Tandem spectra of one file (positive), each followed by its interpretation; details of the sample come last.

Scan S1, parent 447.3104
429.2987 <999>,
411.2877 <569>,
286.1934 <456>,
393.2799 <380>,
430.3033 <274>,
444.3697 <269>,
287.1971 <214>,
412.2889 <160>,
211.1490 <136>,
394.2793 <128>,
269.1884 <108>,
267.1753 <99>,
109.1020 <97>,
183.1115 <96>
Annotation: Composition C27H43O5+; not identified further. Estimated probability 0.99. It comes off at 356 s.
Fragment ions: 109.1020 C8H13+ | 211.1490 C16H19+ | 286.1934 C19H26O2+• | 393.2799 C27H37O2+ (loss of 3 H2O) | 429.2987 C27H41O4+ (loss of H2O)

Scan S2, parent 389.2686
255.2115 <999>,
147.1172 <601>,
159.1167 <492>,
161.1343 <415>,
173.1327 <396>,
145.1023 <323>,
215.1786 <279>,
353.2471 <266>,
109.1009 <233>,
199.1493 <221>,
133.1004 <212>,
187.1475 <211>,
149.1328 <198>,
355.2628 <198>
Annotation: Composition C24H37O4+; not identified further. Likely class: Steroids and steroid derivatives. Estimated probability 0.99. It comes off at 349 s.
Fragment ions: 109.1009 C8H13+ | 133.1004 C10H13+ | 147.1172 C11H15+ | 149.1328 C11H17+ | 159.1167 C12H15+ | 173.1327 C13H17+ | 187.1475 C14H19+ | 215.1786 C16H23+ (loss of C8H14O4) | 255.2115 C19H27+ (loss of C5H10O4) | 353.2471 C24H33O2+ (loss of 2 H2O)

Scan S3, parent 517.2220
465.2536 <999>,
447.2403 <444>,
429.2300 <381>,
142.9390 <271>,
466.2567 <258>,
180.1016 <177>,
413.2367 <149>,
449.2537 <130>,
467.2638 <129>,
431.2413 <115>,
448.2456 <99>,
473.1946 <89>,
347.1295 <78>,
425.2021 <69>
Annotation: No confident match or formula. It comes off at 345 s.

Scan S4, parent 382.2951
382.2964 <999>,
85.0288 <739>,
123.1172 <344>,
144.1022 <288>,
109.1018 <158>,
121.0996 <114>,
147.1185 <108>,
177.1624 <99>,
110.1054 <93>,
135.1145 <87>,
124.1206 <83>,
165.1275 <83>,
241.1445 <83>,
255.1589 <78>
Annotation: [M+H]+ of CAR 15:2, C22H39NO4 (rule-based lipid annotation). The chain is known only by its carbons and double bonds. It comes off at 354 s.
Fragment ions: 85.0288 C4H5O2+ | 109.1018 C8H13+ | 123.1172 C9H15+ | 144.1022 C7H14NO2+ | 165.1275 C11H17O+ | 241.1445 C13H21O4+ (loss of C9H19N) | 255.1589 C14H23O4+ (loss of C8H17N) | 382.2964 C22H40NO4+ (precursor)

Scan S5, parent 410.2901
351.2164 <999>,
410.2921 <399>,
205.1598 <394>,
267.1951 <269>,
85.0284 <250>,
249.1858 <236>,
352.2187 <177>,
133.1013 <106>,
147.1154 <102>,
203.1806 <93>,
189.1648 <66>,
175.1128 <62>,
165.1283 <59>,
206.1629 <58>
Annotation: Composition C23H40NO5+; not identified further. Estimated probability 0.96. It comes off at 357 s.
Fragment ions: 85.0284 C4H5O2+ | 133.1013 C10H13+ | 165.1283 C11H17O+ | 175.1128 C12H15O+ | 189.1648 C14H21+ | 205.1598 C14H21O+ | 249.1858 C16H25O2+ (loss of C7H15NO3) | 267.1951 C16H27O3+ (loss of C7H13NO2) | 351.2164 C20H31O5+ (loss of C3H9N) | 410.2921 C23H40NO5+ (precursor)

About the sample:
Organism: Acinonyx jubatus
Acquired on: maXis
Study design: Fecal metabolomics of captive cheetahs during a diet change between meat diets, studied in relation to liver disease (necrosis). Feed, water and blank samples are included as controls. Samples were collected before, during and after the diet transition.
Run details: method: C18 positive ESI maXis; time: DAY 4; material: feces; treatment: diet change to new meat diet; health: healthy
Project: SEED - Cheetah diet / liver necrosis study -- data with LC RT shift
